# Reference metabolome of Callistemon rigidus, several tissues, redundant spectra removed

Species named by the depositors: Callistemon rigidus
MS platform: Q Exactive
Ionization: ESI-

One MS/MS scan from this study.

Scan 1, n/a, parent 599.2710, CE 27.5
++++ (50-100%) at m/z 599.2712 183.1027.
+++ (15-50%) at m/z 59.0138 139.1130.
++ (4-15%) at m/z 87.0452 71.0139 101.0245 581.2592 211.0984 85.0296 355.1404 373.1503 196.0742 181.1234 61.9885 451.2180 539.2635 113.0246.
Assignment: Ion formula probably C29H43O13-.
Peak assignments: m/z 599.2712 C29H43O13- precursor; m/z 581.2592 C29H41O12- loss of H2O; m/z 451.2180 C20H35O11- loss of C9H8O2; m/z 373.1503 C17H25O9-; m/z 355.1404 C17H23O8-; m/z 211.0984 C11H15O4-; m/z 196.0742 C10H12O4-•; m/z 183.1027 C10H15O3-; m/z 181.1234 C11H17O2-; m/z 139.1130 C9H15O-; m/z 113.0246 C5H5O3-; m/z 101.0245 C4H5O3-; m/z 87.0452 C4H7O2-; m/z 85.0296 C4H5O2-; m/z 71.0139 C3H3O2-; m/z 59.0138 C2H3O2-
